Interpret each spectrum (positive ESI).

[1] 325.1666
strong (>30%): 325.167 [precursor]
medium (5-30%): 70.066 [C4H8N+] 215.082 [C12H11N2O2+ (C6H10N2 lost)] 308.140 [C18H18N3O2+ (NH3 lost)]
weak (<5%): 51.994 53.960 55.987 71.069 84.082 [C5H10N+] 86.097 [C5H12N+] 87.056 [C3H7N2O+] 115.087 [C5H11N2O+] 124.135 129.103 [C6H13N2O+ (C12H8N2O lost)] 154.074 155.082 [C7H11N2O2+ (C11H10N2 lost)] 169.077 [C11H9N2+ (C7H12N2O2 lost)] 209.198 211.145 212.104 279.160
Assignment: Composition C18H21N4O2+; not identified further. Retention time: 5.2 min.

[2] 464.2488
strong (>30%): 375.238 [C18H32N4NaO3+ (C2H3NO3 lost)] 447.223 [C20H32N4NaO6+ (NH3 lost)] 464.249 [precursor]
medium (5-30%): 350.205 [C13H28N5O6+ (C7H7Na lost)]
weak (<5%): 59.075 70.066 [C4H8N+] 77.885 94.007 138.053 [C5H9NNaO2+] 157.877 159.968 161.992 [C4HN3NaO3+] 163.879 253.153 [C11H22N2NaO3+] 349.222 [C16H30N4NaO3+ (C4H5NO3 lost)] 378.709 385.351 404.308
Assignment: Likely formula C20H35N5O6 ([M+Na]+, ion C20H35N5NaO6+). Retention time: 4.2 min.
Possible structures for C20H35N5O6 [M+Na]+ (probability): CC(C)CC(N)C(=O)NC(C(=O)N1CCCC1C(=O)NC(CC(N)=O)C(=O)O)C(C)C (in silico), p=0.13; CCC(C)C(N)C(=O)NC(C(=O)N1CCCC1C(=O)NC(CC(N)=O)C(=O)O)C(C)C (in silico), p=0.03; something else, p=0.84

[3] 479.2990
strong (>30%): 70.066 [C4H8N+] 110.072 [C5H8N3+] 223.156 [C11H19N4O+] 251.151 [C12H19N4O2+]
medium (5-30%): 86.097 [C5H12N+] 109.077 [C6H9N2+] 138.067 [C6H8N3O+] 147.077 [C5H11N2O3+] 178.135 [C10H16N3+] 206.130 [C11H16N3O+] 229.155 [C11H21N2O3+] 237.124 [C12H17N2O3+] 244.130 [C10H18N3O4+] 479.298 [precursor]
weak (<5%): 72.082 [C4H10N+]
Assignment: Composition C23H39N6O5+; not identified further. Class: Polypeptides. Retention time: 6.9 min.

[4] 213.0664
strong (>30%): 185.072 [C11H9N2O+ (CO lost)] 213.066 [precursor]
weak (<5%): 70.066 86.097 195.092
Assignment: Likely formula C12H8N2O2 ([M+H]+, ion C12H9N2O2+). Retention time: 6.3 min.
Possible structures for C12H8N2O2 [M+H]+ (probability): 9H-pyrido[3,4-b]indole-3-carboxylic acid, O=C(O)c1cc2c(cn1)[nH]c1ccccc12, p=0.30; 9H-Pyrido[3,4-b]indole-1-carboxylic acid, O=C(O)c1nccc2c1[nH]c1ccccc12, p=0.05; something else, p=0.65

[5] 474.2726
strong (>30%): 70.066 [C4H8N+] 115.087 [C5H11N2O+] 136.076 [C8H10NO+] 169.134 [C9H17N2O+] 197.129 [C10H17N2O2+] 233.129 [C13H17N2O2+] 360.193 [C19H26N3O4+ (C5H10N2O lost)] 474.272 [precursor]
medium (5-30%): 72.082 [C4H10N+] 261.124 [C14H17N2O3+] 278.150 [C14H20N3O3+ (C10H16N2O2 lost)] 375.203 [C19H27N4O4+ (C5H9NO lost)]
weak (<5%): 98.061 126.055 342.182 457.245
Assignment: Likely formula C24H35N5O5 ([M+H]+, ion C24H36N5O5+). Retention time: 5.6 min.
Possible structures for C24H35N5O5 [M+H]+ (probability): CC(C)C(N)C(=O)N1CCCC1C(=O)NC(Cc1ccc(O)cc1)C(=O)N1CCCC1C(N)=O (in silico), p=0.06; CC(C)C(NC(=O)C1CCCN1C(=O)C(N)Cc1ccc(O)cc1)C(=O)N1CCCC1C(N)=O, p=0.04; something else, p=0.90

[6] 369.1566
strong (>30%): 369.157 [precursor]
medium (5-30%): 70.066 [C4H8N+] 86.097 [C5H12N+] 98.976 110.072 [C5H8N3+] 215.082 [C12H11N2O2+ (C7H10N2O2 lost)] 308.140 [C18H18N3O2+ (CH3NO2 lost)] 327.124 352.130 [C19H18N3O4+ (NH3 lost)]
weak (<5%): 72.082 [C4H10N+] 83.061 [C4H7N2+] 84.082 [C5H10N+] 113.987 116.071 [C5H10NO2+] 116.986 120.081 [C8H10N+] 129.103 [C6H13N2O+] 138.056 [C7H8NO2+] 157.061 [C6H9N2O3+] 167.155 169.076 [C11H9N2+] 195.150 223.145 235.120 [C11H15N4O2+ (C8H6O2 lost)] 323.151 [C18H19N4O2+ (CH2O2 lost)] 337.069 345.339 354.167
Assignment: Composition C19H21N4O4+; not identified further. Retention time: 6.2 min.

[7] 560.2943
strong (>30%): 70.066 [C4H8N+] 217.119 [C9H17N2O4+] 231.098 [C9H15N2O5+] 245.114 [C10H17N2O5+]
medium (5-30%): 86.097 [C5H12N+] 120.081 [C8H10N+] 141.103 [C7H13N2O+] 169.098 [C8H13N2O2+] 203.103 [C8H15N2O4+] 316.166 392.182
weak (<5%): 330.202 344.182 [C15H26N3O6+]
Assignment: Likely formula C24H41N5O10 ([M+H]+, ion C24H42N5O10+). Class: Polypeptides. Retention time: 6.1 min.
Possible structures for C24H41N5O10 [M+H]+ (probability): CCC(C)C(NC(=O)C(CCC(=O)O)NC(=O)C(N)C(C)O)C(=O)N1CCCC1C(=O)NC(C(=O)O)C(C)O (in silico), p=0.09; CC(C)CC(NC(=O)C(CCC(=O)O)NC(=O)C(N)C(C)O)C(=O)N1CCCC1C(=O)NC(C(=O)O)C(C)O (in silico), p=0.05; something else, p=0.86

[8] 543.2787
strong (>30%): 70.066 [C4H8N+] 226.119 [C10H16N3O3+] 283.106 [C13H17NO6+•] 373.173 [C15H25N4O7+ (C8H14N2O2 lost)]
medium (5-30%): 115.087 [C5H11N2O+] 198.124 [C9H16N3O2+] 258.109 [C10H16N3O5+] 276.120 [C10H18N3O6+]
weak (<5%): 86.097 143.118 [C7H15N2O+] 244.131 259.093 356.147
Assignment: Likely formula C23H38N6O9 ([M+H]+, ion C23H39N6O9+). Retention time: 5.3 min.
Possible structures for C23H38N6O9 [M+H]+ (probability): CCC(C)C(NC(=O)CN)C(=O)N1CCCC1C(=O)NC(CCC(N)=O)C(=O)NC(CCC(=O)O)C(=O)O (in silico), p=0.10; CC(C)CC(NC(=O)CN)C(=O)N1CCCC1C(=O)NC(CCC(N)=O)C(=O)NC(CCC(=O)O)C(=O)O (in silico), p=0.07; something else, p=0.83

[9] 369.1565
strong (>30%): 369.157 [precursor]
medium (5-30%): 70.066 [C4H8N+] 98.976 116.986 169.076 [C11H9N2+] 215.082 [C12H11N2O2+ (C7H10N2O2 lost)] 308.141 [C18H18N3O2+ (CH3NO2 lost)] 323.151 [C18H19N4O2+ (CH2O2 lost)] 327.123 [C17H17N3O4+•] 352.130 [C19H18N3O4+ (NH3 lost)]
weak (<5%): 60.045 [C2H6NO+] 72.082 [C4H10N+] 84.082 [C5H10N+] 86.097 [C5H12N+] 110.072 [C5H8N3+] 116.071 [C5H10NO2+] 120.081 [C8H10N+] 129.103 [C6H13N2O+] 130.066 [C9H8N+] 167.082 [C8H11N2O2+] 177.019 [C9H5O4+ (C10H16N4 lost)] 201.124 212.104 [C9H14N3O3+ (C10H7NO lost)] 262.135 [C17H16N3+ (C2H5NO4 lost)] 285.112 297.135 [C16H17N4O2+ (C3H4O2 lost)] 309.113 345.133
Assignment: Composition C19H21N4O4+; not identified further. Retention time: 6.6 min.

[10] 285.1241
strong (>30%): 196.076 [C13H10NO+ (C3H7NO2 lost)] 212.108 [C14H14NO+ (C2H3NO2 lost)] 239.119 [C15H15N2O+ (CH2O2 lost)] 268.097 [C16H14NO3+ (NH3 lost)] 285.124 [precursor]
medium (5-30%): 56.050 [C3H6N+] 70.066 [C4H8N+] 86.097 168.081 [C12H10N+ (C4H7NO3 lost)] 194.097 [C14H12N+ (C2H5NO3 lost)] 198.092 [C13H12NO+ (C3H5NO2 lost)] 207.092 [C14H11N2+ (C2H6O3 lost)] 211.100 [C14H13NO+•] 222.092 [C15H12NO+ (CH5NO2 lost)] 240.103 [C15H14NO2+ (CH3NO lost)] 250.087 [C16H12NO2+ (H2O + NH3 lost)] 267.113 [C16H15N2O2+ (H2O lost)]
weak (<5%): 74.024 [C2H4NO2+] 114.056 130.066 170.061 [C11H8NO+ (C5H9NO2 lost)] 170.097 [C12H12N+ (C4H5NO3 lost)] 180.081 [C13H10N+ (C3H7NO3 lost)] 196.113 [C14H14N+ (C2H3NO3 lost)] 206.085 208.100 210.092 [C14H12NO+ (C2H5NO2 lost)] 221.107
Assignment: Composition C16H17N2O3+; not identified further. Retention time: 6.0 min.

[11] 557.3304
strong (>30%): 70.066 [C4H8N+] 86.097 [C5H12N+] 181.097 [C9H13N2O2+] 187.145 [C9H19N2O2+] 199.108 [C9H15N2O3+] 211.145 [C11H19N2O2+] 312.193 [C15H26N3O4+] 444.247 [C19H34N5O7+ (C6H11NO lost)] 557.331 [precursor]
medium (5-30%): 74.061 [C3H8NO+] 133.061 [C4H9N2O3+] 171.113 [C8H15N2O2+] 183.150 [C10H19N2O+] 215.140 [C10H19N2O3+] 246.146 [C10H20N3O4+] 294.183 [C15H24N3O3+] 347.192 397.282 425.277 [C21H37N4O5+ (C4H8N2O3 lost)] 540.303 [C25H42N5O8+ (NH3 lost)]
weak (<5%): 84.081 [C5H10N+] 103.855 129.103 [C6H13N2O+] 379.031 379.275 407.266 427.219 [C19H31N4O7+ (C6H14N2O lost)] 445.441
Assignment: Likely formula C25H44N6O8 ([M+H]+, ion C25H45N6O8+). Retention time: 6.9 min.

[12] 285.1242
strong (>30%): 212.108 [C14H14NO+ (C2H3NO2 lost)] 239.118 [C15H15N2O+ (CH2O2 lost)] 240.103 [C15H14NO2+ (CH3NO lost)] 268.097 [C16H14NO3+ (NH3 lost)] 285.124 [precursor]
medium (5-30%): 70.066 [C4H8N+] 74.024 [C2H4NO2+] 114.056 [C5H8NO2+ (C11H9NO lost)] 130.066 [C9H8N+ (C7H9NO3 lost)] 144.081 [C10H10N+ (C6H7NO3 lost)] 168.081 [C12H10N+ (C4H7NO3 lost)] 170.061 [C11H8NO+ (C5H9NO2 lost)] 180.081 [C13H10N+ (C3H7NO3 lost)] 188.069 194.097 [C14H12N+ (C2H5NO3 lost)] 196.076 [C13H10NO+ (C3H7NO2 lost)] 196.112 [C14H14N+ (C2H3NO3 lost)] 198.092 [C13H12NO+ (C3H5NO2 lost)] 210.092 [C14H12NO+ (C2H5NO2 lost)] 211.100 [C14H13NO+•] 222.092 [C15H12NO+ (CH5NO2 lost)] 250.087 [C16H12NO2+ (H2O + NH3 lost)]
weak (<5%): 170.097 [C12H12N+ (C4H5NO3 lost)] 181.077 182.097 184.112 224.107 227.082
Assignment: Likely formula C16H16N2O3 ([M+H]+, ion C16H17N2O3+). Retention time: 6.6 min.

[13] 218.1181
strong (>30%): 130.066 [C9H8N+ (C4H8O2 lost)] 218.118 [precursor]
medium (5-30%): 145.084 200.107 [C13H14NO+ (H2O lost)]
weak (<5%): 132.081 [C9H10N+ (C4H6O2 lost)] 143.073 144.081 [C10H10N+ (C3H6O2 lost)] 158.060 158.097 159.068 174.092 [C11H12NO+ (C2H4O lost)]
Assignment: Likely formula C13H15NO2 ([M+H]+, ion C13H16NO2+). Class: Indoles and derivatives. Retention time: 4.6 min.

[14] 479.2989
strong (>30%): 110.072 [C5H8N3+] 223.156 229.155 [C11H21N2O3+] 251.151 [C12H19N4O2+]
medium (5-30%): 70.066 [C4H8N+] 86.097 [C5H12N+] 138.066 [C6H8N3O+] 178.134 [C10H16N3+] 206.129 [C11H16N3O+] 479.299 [precursor]
weak (<5%): 244.130
Assignment: Composition C23H39N6O5+; not identified further. Class: Polypeptides. Retention time: 6.6 min.

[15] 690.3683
strong (>30%): 86.097 [C5H12N+] 105.067 [C3H9N2O2+] 199.181 [C11H23N2O+] 216.099 [C8H14N3O4+] 227.176 [C12H23N2O2+] 231.098 [C9H15N2O5+] 345.142 [C13H21N4O7+]
medium (5-30%): 60.045 [C2H6NO+] 84.045 [C4H6NO+] 101.072 [C4H9N2O+] 142.989 193.863 201.124 [C9H17N2O3+] 213.087 [C9H13N2O4+] 229.771 237.916 247.295 249.109 [C9H17N2O6+] 342.131 [C14H20N3O7+] 409.061 [C10H13N6O12+] 446.191 464.200 [C17H30N5O10+] 476.936 560.530 571.309 587.969 594.673 690.366 [precursor]
Assignment: Likely formula C29H51N7O12 ([M+H]+, ion C29H52N7O12+). Retention time: 4.8 min.

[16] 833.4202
strong (>30%): 120.081 [C8H10N+] 127.087 [C6H11N2O+] 155.082 [C7H11N2O2+] 302.150 [C16H20N3O3+] 417.214
medium (5-30%): 70.066 [C4H8N+] 116.071 [C5H10NO2+] 263.139 [C14H19N2O3+] 274.156 [C15H20N3O2+]
Assignment: Composition C42H57N8O10+; not identified further. Class: Polypeptides. Retention time: 7.0 min.
Possible structures for C21H28N4O5 [2M+H]+ (probability): NCC(=O)N1CCCC1C(=O)NC(Cc1ccccc1)C(=O)N1CCCC1C(=O)O (in silico), p=0.22; something else, p=0.78

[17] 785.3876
strong (>30%): 70.066 [C4H8N+] 84.082 [C5H10N+] 129.103 [C6H13N2O+] 153.103 [C8H13N2O+] 201.106 229.101 417.217
medium (5-30%): 86.097 [C5H12N+] 104.054 [C4H10NS+] 189.124 [C8H17N2O3+] 217.138 [C10H21N2OS+] 222.124 [C11H16N3O2+] 222.996 240.135 [C11H18N3O3+] 245.133 278.151 [C14H20N3O3+] 286.140 [C12H20N3O5+] 323.173 [C15H23N4O4+] 340.134 351.167 352.027 369.178 407.192 521.272 548.184 597.271 720.706 785.385 [precursor]
Assignment: Likely formula C34H56N8O11S ([M+H]+, ion C34H57N8O11S+). Class: Polypeptides. Retention time: 7.0 min.

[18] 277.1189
strong (>30%): 186.092 [C12H12NO+ (C2H5NO3 lost)] 230.082 [C13H12NO3+ (CH5NO lost)] 277.119 [precursor]
medium (5-30%): 70.066 [C4H8N+] 84.045 [C4H6NO+ (C10H11NO3 lost)] 86.097 [C5H12N+ (C9H5NO4 lost)] 120.081 [C8H10N+ (C6H7NO4 lost)] 121.085 130.066 [C9H8N+ (C5H9NO4 lost)] 136.076 [C8H10NO+ (C6H7NO3 lost)] 144.081 [C10H10N+ (C4H7NO4 lost)] 146.061 [C9H8NO+ (C5H9NO3 lost)] 156.081 [C11H10N+ (C3H7NO4 lost)] 158.097 [C11H12N+ (C3H5NO4 lost)] 168.081 [C12H10N+ (C2H7NO4 lost)] 170.061 [C11H8NO+ (C3H9NO3 lost)] 184.076 [C12H10NO+ (C2H7NO3 lost)] 188.071 [C11H10NO2+ (C3H7NO2 lost)] 202.087 [C12H12NO2+ (C2H5NO2 lost)] 204.102 [C12H14NO2+ (C2H3NO2 lost)] 214.087 [C13H12NO2+ (CH5NO2 lost)] 229.098 [C13H13N2O2+ (CH4O2 lost)] 232.117 235.170 242.082 [C14H12NO3+ (H2O + NH3 lost)] 247.108 [C13H15N2O3+ (CH2O lost)] 260.093 [C14H14NO4+ (NH3 lost)] 260.112
Assignment: Likely formula C14H16N2O4 ([M+H]+, ion C14H17N2O4+). Retention time: 4.9 min.

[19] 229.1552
strong (>30%): 181.098 [C9H13N2O2+ (C2H8O lost)]
medium (5-30%): 70.066 [C4H8N+ (C7H13NO3 lost)] 86.097 [C5H12N+ (C6H9NO3 lost)] 116.071 [C5H10NO2+ (C6H11NO lost)] 125.072 [C6H9N2O+ (C5H12O2 lost)] 153.103 [C8H13N2O+ (C3H8O2 lost)]
Assignment: Composition C11H21N2O3+; not identified further. Class: Carboxylic acids and derivatives. Possibly formed in the source. Retention time: 4.4 min.

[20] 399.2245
strong (>30%): 70.066 [C4H8N+] 86.097 [C5H12N+] 167.155 [C10H19N2+] 195.150 [C11H19N2O+] 223.145 [C12H19N2O2+ (C6H12N2O4 lost)]
medium (5-30%): 84.082 [C5H10N+] 98.097 [C6H12N+] 155.082 [C7H11N2O2+] 169.098 [C8H13N2O2+] 183.150 [C10H19N2O+] 211.145 [C11H19N2O2+ (C7H12N2O4 lost)] 227.139 [C11H19N2O3+ (C7H12N2O3 lost)] 280.167 [C14H22N3O3+ (C4H9NO3 lost)] 284.162 [C13H22N3O4+ (C5H9NO2 lost)] 381.214 [C18H29N4O5+ (H2O lost)] 399.225 [precursor]
weak (<5%): 72.082 112.088 129.055 [C6H9O3+] 141.103 [C7H13N2O+] 183.113 229.155 256.146 256.167 337.224 343.145
Assignment: Likely formula C18H30N4O6 ([M+H]+, ion C18H31N4O6+). Retention time: 6.1 min.

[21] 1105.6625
strong (>30%): 244.130 [C10H18N3O4+] 553.336
medium (5-30%): 147.077 [C5H11N2O3+] 183.149 [C10H19N2O+] 211.145 [C11H19N2O2+] 227.103 [C10H15N2O4+]
weak (<5%): 130.051 [C5H8NO3+] 310.213
Assignment: Composition C52H89N12O14+; not identified further. Retention time: 6.4 min.

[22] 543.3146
strong (>30%): 70.066 [C4H8N+] 212.103 [C9H14N3O3+] 331.162 [C13H23N4O6+]
medium (5-30%): 72.082 [C4H10N+] 86.097 [C5H12N+] 167.082 [C8H11N2O2+] 185.166 [C10H21N2O+] 216.099 [C8H14N3O4+] 217.083 [C8H13N2O5+] 230.114 [C9H16N3O4+] 234.109 [C8H16N3O5+] 244.130 [C10H18N3O4+] 283.106 313.150 314.136 [C13H20N3O6+]
weak (<5%): 77.084 174.005 266.879 301.182
Assignment: Likely formula C24H42N6O8 ([M+H]+, ion C24H43N6O8+). Class: Polypeptides. Retention time: 4.9 min.

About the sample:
Source: Pseudomonas fluorescens
MS platform: Q Exactive
Preparation in this study: Strains cultured, extracted and analyzed by LC-MS/MS on a Q Exactive.
Strain: PgKB31
Data set: Tiny Earth JGI strains Batch 1
Keywords: Tiny Earth, JGI, Antibiotic Discovery
MassIVE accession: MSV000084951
